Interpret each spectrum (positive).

Spectrum(spectrum="S1", selectedIonMz=480.3088, z="1+", peak_list=[(69.0697, 232, "C5H9+"), (71.0852, 51, "C5H11+"), (79.0542, 40, "C6H7+"), (81.0697, 214, "C6H9+"), (83.0853, 260, "C6H11+"), (93.0696, 78, "C7H9+"), (95.0854, 252, "C7H11+"), (97.0647, 29), (97.1011, 153, "C7H13+"), (107.0855, 78, "C8H11+"), (109.1010, 158, "C8H13+"), (111.0801, 35), (111.1170, 54, "C8H15+"), (121.1011, 185, "C9H13+"), (123.1167, 50, "C9H15+"), (125.0963, 27), (130.0937, 25), (135.1169, 188, "C10H15+"), (139.1110, 37), (149.1329, 98, "C11H17+"), (163.1483, 43, "C12H19+"), (247.2419, 42, "C18H31+"), (248.0613, 22), (262.0642, 22), (265.2518, 57, "C18H33O+"), (308.2953, 64, "C20H38NO+"), (339.2890, 1000, "C21H39O3+"), (339.3357, 48), (347.1603, 32)])
Call: Fragments are those of a lysophosphatidylethanolamine. Mass fits LPE 18:1, C23H46NO7P, as [M+H]+. The chain is known only by its carbons and double bonds. It comes off at 12.4 min.

Spectrum(spectrum="S2", selectedIonMz=409.2740, z="1+", peak_list=[(67.0541, 109, "C5H7+"), (79.0541, 113, "C6H7+"), (81.0697, 300, "C6H9+"), (91.0541, 203, "C7H7+"), (93.0697, 386, "C7H9+"), (95.0490, 501, "C6H7O+"), (95.0854, 282, "C7H11+"), (97.0648, 113, "C6H9O+"), (105.0697, 1000, "C8H9+"), (107.0854, 292, "C8H11+"), (109.0648, 133, "C7H9O+"), (109.1012, 210, "C8H13+"), (119.0855, 769, "C9H11+"), (121.0647, 199, "C8H9O+"), (121.1011, 208, "C9H13+"), (123.0805, 146, "C8H11O+"), (131.0855, 227, "C10H11+"), (133.1011, 225, "C10H13+"), (135.0805, 133, "C9H11O+"), (143.0856, 191, "C11H11+"), (145.1013, 467, "C11H13+"), (147.0805, 271, "C10H11O+"), (147.1169, 703, "C11H15+"), (149.0961, 152, "C10H13O+"), (151.0755, 277, "C9H11O2+"), (157.1012, 305, "C12H13+"), (159.1168, 196, "C12H15+"), (165.0913, 431, "C10H13O2+"), (169.1014, 150, "C13H13+"), (171.1168, 149, "C13H15+"), (173.1328, 109, "C13H17+"), (175.1122, 119, "C12H15O+"), (183.1170, 135, "C14H15+"), (203.1435, 147, "C14H19O+"), (221.1543, 148, "C14H21O2+"), (234.1620, 124, "C15H22O2+•")])
Call: Ion C27H37O3+, likely [M+H]+ of C27H36O3; structure open. It comes off at 13.0 min.
Structure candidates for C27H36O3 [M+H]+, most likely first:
- Apo-10'-violaxanthal, CC(C=CC=O)=CC=CC=C(C)C=CC=C(C)C=CC12OC1(C)CC(O)CC2(C)C (23%)
- CC(C=CC=O)=CC=CC=C(C)C=CC=C(C)C1C=C2C(C)(C)CC(O)CC2(C)O1 (in silico) (5%)
- CC(=O)CCCC(C)(C)C(=O)C=CC(C)=CC=CC(C)=CC=CC=C(C)C=CC=O (3%)
- none of these (69%)

Spectrum(spectrum="S3", selectedIonMz=639.2457, z="1+", peak_list=[(370.1546, 44, "C23H20N3O2+"), (414.1473, 127), (434.2076, 72, "C25H28N3O4+"), (449.2443, 35), (462.2431, 56, "C32H32NO2+"), (463.2511, 57), (465.1934, 208, "C30H27NO4+•"), (479.2090, 287, "C31H29NO4+•"), (480.2171, 235, "C31H30NO4+"), (489.2281, 73), (491.2439, 98), (493.2169, 38), (505.1775, 39), (506.1991, 184), (507.2398, 236, "C31H31N4O3+"), (508.2462, 146), (517.2246, 770), (519.2028, 78, "C31H27N4O4+"), (523.2300, 98), (524.2406, 36), (535.2349, 600), (537.2149, 118, "C33H31NO6+•"), (551.2303, 170), (552.2383, 1000, "C34H34NO6+ loss of CHN3O2"), (561.2138, 303, "C33H29N4O5+ loss of C2H6O3"), (563.3547, 126), (579.2261, 406), (581.3575, 60), (593.2408, 87, "C34H33N4O6+ loss of CH2O2"), (595.2565, 44, "C34H35N4O6+ loss of CO2"), (621.2373, 167), (639.2477, 81, "C35H35N4O8+ (precursor)")])
Call: Ion C35H35N4O8+, likely [M+H]+ of C35H34N4O8; structure open. It comes off at 13.3 min.

Spectrum(spectrum="S4", selectedIonMz=367.2630, z="1+", peak_list=[(67.0540, 167, "C5H7+"), (69.0697, 183, "C5H9+"), (79.0540, 163, "C6H7+"), (81.0697, 448, "C6H9+"), (91.0540, 254, "C7H7+"), (93.0697, 630, "C7H9+"), (95.0489, 365, "C6H7O+"), (95.0854, 590, "C7H11+"), (97.0646, 150, "C6H9O+"), (105.0697, 779, "C8H9+"), (107.0853, 652, "C8H11+"), (109.0652, 122, "C7H9O+"), (109.1011, 460, "C8H13+"), (117.0697, 156, "C9H9+"), (119.0854, 1000, "C9H11+"), (121.1010, 560, "C9H13+"), (123.1163, 157, "C9H15+"), (131.0854, 751, "C10H11+"), (133.1012, 675, "C10H13+"), (135.0806, 161, "C9H11O+"), (135.1167, 172, "C10H15+"), (143.0856, 381, "C11H11+"), (144.0934, 152, "C11H12+•"), (145.1012, 745, "C11H13+"), (147.1169, 269, "C11H15+"), (157.1010, 540, "C12H13+"), (159.1167, 446, "C12H15+"), (161.0961, 470, "C11H13O+"), (169.1011, 214, "C13H13+"), (171.1169, 339, "C13H15+"), (173.1326, 338, "C13H17+"), (179.0860, 131, "C14H11+"), (183.1169, 206, "C14H15+"), (185.1322, 227, "C14H17+"), (187.1487, 123, "C14H19+"), (197.1318, 149, "C15H17+")])
Call: Composition C25H35O2+; not identified further. Class: Prenol lipids. It comes off at 13.1 min.
Structure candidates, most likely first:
- CC(C=O)=CC=CC=C(C)C=CC=C(C)C=CC1C(C)=CC(O)CC1(C)C as [M+H]+ (19%)
- CC(C=O)=CC=CC=C(C)C=CC=C(C)C=CC1(O)C(C)(C)CCCC1(C)O as [M+H-H2O]+ (8%)
- none of these (73%)

Spectrum(spectrum="S5", selectedIonMz=152.1072, z="1+", peak_list=[(53.0385, 26), (55.0177, 188, "C3H3O+ loss of C6H11N"), (55.0540, 62, "C4H7+ loss of C5H7NO"), (56.0495, 17), (65.0384, 21), (67.0540, 316, "C5H7+ loss of C4H7NO"), (68.0493, 27), (69.9331, 39), (69.9427, 31), (70.0650, 25), (77.0384, 58, "C6H5+ loss of C3H9NO"), (79.0540, 491, "C6H7+ loss of C3H7NO"), (81.0696, 67, "C6H9+ loss of C3H5NO"), (82.0650, 40), (88.0037, 41), (91.0539, 512, "C7H7+ loss of C2H7NO"), (93.0696, 1000, "C7H9+ loss of C2H5NO"), (95.0489, 161, "C6H7O+ loss of C3H7N"), (96.0803, 30), (105.0700, 19), (107.0486, 26), (107.0851, 151, "C8H11+ loss of CH3NO"), (109.1007, 35), (110.0601, 45, "C6H8NO+ loss of C3H6"), (110.0961, 97, "C7H12N+ loss of C2H2O"), (115.9637, 71), (117.0699, 37), (124.1115, 28), (135.0802, 104, "C9H11O+ loss of NH3"), (152.1064, 18, "C9H14NO+ (precursor)")])
Call: Composition C9H14NO+; not identified further. It comes off at 13.3 min.

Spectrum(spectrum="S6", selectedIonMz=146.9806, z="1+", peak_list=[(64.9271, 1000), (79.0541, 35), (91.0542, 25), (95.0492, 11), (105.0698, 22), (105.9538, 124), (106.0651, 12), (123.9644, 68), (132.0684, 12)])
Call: Not annotated. It comes off at 12.6 min.

Spectrum(spectrum="S7", selectedIonMz=298.2746, z="1+", peak_list=[(57.0333, 33), (57.0698, 591, "C4H9+"), (67.0540, 670, "C5H7+"), (69.0697, 758, "C5H9+"), (71.0853, 268, "C5H11+"), (79.0540, 163, "C6H7+"), (81.0697, 1000, "C6H9+"), (83.0490, 35), (83.0853, 451, "C6H11+"), (84.0809, 31), (85.0648, 38), (85.1009, 87, "C6H13+"), (91.0541, 147, "C7H7+"), (93.0696, 242, "C7H9+"), (95.0853, 975, "C7H11+"), (97.0647, 88, "C6H9O+"), (97.1010, 327, "C7H13+"), (100.0758, 44, "C5H10NO+"), (105.0698, 167, "C8H9+"), (107.0853, 186, "C8H11+"), (109.0648, 53, "C7H9O+"), (109.1010, 490, "C8H13+"), (111.0805, 73, "C7H11O+"), (111.1166, 50, "C8H15+"), (114.0913, 39), (119.0854, 199, "C9H11+"), (121.1010, 192, "C9H13+"), (123.1167, 201, "C9H15+"), (133.1012, 172, "C10H13+"), (135.1166, 71, "C10H15+"), (137.0961, 61, "C9H13O+"), (137.1322, 51, "C10H17+"), (147.1168, 145, "C11H15+"), (149.1329, 51, "C11H17+"), (161.1324, 107, "C12H17+"), (175.1488, 42)])
Call: Composition C18H36NO2+; not identified further. It comes off at 12.7 min.

Spectrum(spectrum="S8", selectedIonMz=201.1638, z="1+", peak_list=[(55.0541, 18), (55.9343, 52), (56.9348, 15), (57.0698, 23), (67.0541, 24), (69.0697, 19), (72.9369, 16), (79.0540, 23), (81.0696, 41, "C6H9+"), (90.9476, 15), (91.0540, 50, "C7H7+"), (93.0696, 33), (95.0854, 38), (105.0697, 78, "C8H9+ loss of C7H12"), (107.0854, 36), (113.9637, 35), (114.9480, 35), (115.0541, 24), (117.0699, 57, "C9H9+ loss of C6H12"), (119.0855, 30), (121.1014, 14), (128.0620, 186), (129.0697, 13), (130.0778, 37), (131.0855, 74, "C10H11+ loss of C5H10"), (131.9742, 18), (133.1012, 17), (137.9638, 12), (143.0856, 1000, "C11H11+ loss of C4H10"), (144.0934, 23), (145.0650, 17), (145.1013, 124, "C11H13+ loss of C4H8"), (159.1166, 71, "C12H15+ loss of C3H6"), (171.0806, 118), (171.1169, 12), (186.0677, 171)])
Call: Composition C15H21+; not identified further. It comes off at 12.5 min.

Spectrum(spectrum="S9", selectedIonMz=412.2487, z="1+", peak_list=[(69.0698, 68, "C5H9+"), (81.0698, 134, "C6H9+"), (93.0698, 74, "C7H9+"), (95.0855, 198, "C7H11+"), (105.0699, 176, "C8H9+"), (107.0855, 149, "C8H11+"), (109.1012, 253, "C8H13+"), (119.0856, 215, "C9H11+"), (121.1012, 131, "C9H13+"), (123.1169, 250, "C9H15+"), (133.1012, 187, "C10H13+"), (135.1170, 70, "C10H15+"), (136.0394, 467, "C7H6NO2+"), (145.1012, 94, "C11H13+"), (147.1169, 358, "C11H15+"), (159.1169, 154, "C12H15+"), (160.0761, 74, "C10H10NO+"), (161.1325, 195, "C12H17+"), (167.0705, 74, "C9H11O3+"), (173.1329, 81, "C13H17+"), (186.0915, 90, "C12H12NO+"), (200.1071, 96, "C13H14NO+"), (203.1795, 1000, "C15H23+"), (210.0763, 89, "C10H12NO4+"), (212.1075, 66, "C14H14NO+"), (214.1229, 141, "C14H16NO+"), (215.1797, 94, "C16H23+"), (226.1226, 81, "C15H16NO+"), (240.1387, 77, "C16H18NO+"), (254.1176, 68, "C16H16NO2+"), (268.1700, 194, "C18H22NO+"), (296.2014, 272, "C20H26NO+"), (310.2170, 186, "C21H28NO+"), (311.2247, 72), (338.2113, 928, "C22H28NO2+ loss of C3H6O2"), (412.2473, 93, "C25H34NO4+ (precursor)")])
Call: Best ion formula, uncertain: C25H34NO4+. It comes off at 13.1 min.

Spectrum(spectrum="S10", selectedIonMz=384.2536, z="1+", peak_list=[(67.0540, 54, "C5H7+"), (74.0962, 13, "C4H12N+"), (79.0540, 29), (81.0333, 14), (81.0697, 39, "C6H9+"), (86.0962, 187, "C5H12N+"), (91.0540, 21, "C7H7+"), (93.0697, 29), (95.0854, 28, "C7H11+"), (103.0541, 26), (105.0697, 12), (107.0490, 25, "C7H7O+"), (107.0854, 13), (109.1010, 12, "C8H13+"), (117.0699, 13), (121.1011, 13), (123.0440, 56, "C7H7O2+"), (128.1069, 19, "C7H14NO+"), (131.0491, 112, "C9H7O+"), (133.0648, 18), (135.0440, 1000, "C8H7O2+"), (145.0648, 31), (149.0598, 42, "C9H9O2+"), (157.0648, 27), (159.0440, 15), (161.0598, 124, "C10H9O2+"), (163.0755, 17, "C10H11O2+"), (171.0807, 16), (173.0600, 36, "C11H9O2+"), (175.0757, 54, "C11H11O2+"), (183.0809, 11), (185.0600, 17, "C12H9O2+"), (187.0757, 59, "C12H11O2+"), (189.0912, 12, "C12H13O2+"), (201.0913, 16, "C13H13O2+"), (283.1705, 15)])
Call: Neutral formula C24H33NO3 ([M+H]+); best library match guineensine, SMILES CC(C)CNC(=O)C=CC=CCCCCCCC=Cc1ccc2c(c1)OCO2. Chain, branch and double-bond positions are not determined. It comes off at 13.3 min.

Spectrum(spectrum="S11", selectedIonMz=311.2585, z="1+", peak_list=[(67.0541, 199, "C5H7+"), (69.0697, 1000, "C5H9+"), (71.0858, 93, "C5H11+"), (79.0541, 93, "C6H7+"), (81.0696, 162, "C6H9+"), (83.0853, 705, "C6H11+"), (93.0700, 141, "C7H9+"), (95.0852, 229, "C7H11+"), (97.1010, 420, "C7H13+"), (107.0482, 54, "C7H7O+"), (107.0853, 86, "C8H11+"), (109.1012, 71, "C8H13+"), (111.1159, 99, "C8H15+"), (121.1011, 146, "C9H13+"), (135.1167, 55, "C10H15+"), (154.1226, 74), (209.1180, 124), (263.8876, 51)])
Call: Composition C19H35O3+; not identified further. It comes off at 13.1 min.

Spectrum(spectrum="S12", selectedIonMz=153.0911, z="1+", peak_list=[(53.0385, 56, "C4H5+"), (55.0178, 185, "C3H3O+ loss of C6H10O"), (55.0542, 394, "C4H7+ loss of C5H6O2"), (57.0334, 102, "C3H5O+ loss of C6H8O"), (65.0385, 36), (67.0541, 210, "C5H7+ loss of C4H6O2"), (69.0334, 29), (69.0697, 44, "C5H9+ loss of C4H4O2"), (70.9417, 24), (71.0127, 23), (71.0490, 18), (77.0385, 22), (79.0541, 1000, "C6H7+ loss of C3H6O2"), (81.0334, 43, "C5H5O+ loss of C4H8O"), (81.0698, 497, "C6H9+ loss of C3H4O2"), (83.0490, 40), (83.0854, 64, "C6H11+ loss of C3H2O2"), (88.9522, 10), (91.0541, 341, "C7H7+ loss of C2H6O2"), (93.0698, 296, "C7H9+ loss of C2H4O2"), (94.0732, 16), (95.0491, 149, "C6H7O+ loss of C3H6O"), (95.0854, 27), (97.0648, 26), (97.1011, 11), (105.0699, 53, "C8H9+ loss of CH4O2"), (107.0491, 24), (107.0855, 130, "C8H11+ loss of CH2O2"), (109.0648, 154, "C7H9O+ loss of C2H4O"), (111.0804, 142, "C7H11O+ loss of C2H2O"), (115.0543, 39), (117.0700, 60, "C9H9+ loss of 2 H2O"), (125.0962, 17), (135.0805, 48, "C9H11O+ loss of H2O")])
Call: Ion C9H13O2+, likely [M+H]+ of C9H12O2; structure open. It comes off at 13.2 min.

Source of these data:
Organism: Piper
Mass spectrometer: Orbitrap ID-X
Study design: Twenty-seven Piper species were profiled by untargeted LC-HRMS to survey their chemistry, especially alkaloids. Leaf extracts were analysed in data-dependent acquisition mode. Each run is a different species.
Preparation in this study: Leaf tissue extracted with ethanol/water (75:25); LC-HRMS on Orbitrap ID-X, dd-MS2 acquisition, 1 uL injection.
Material: leaf
Method: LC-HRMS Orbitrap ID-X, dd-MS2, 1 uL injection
Extract: ethanol/water 75:25
Study: Piper Plants LC-HRMS Screening
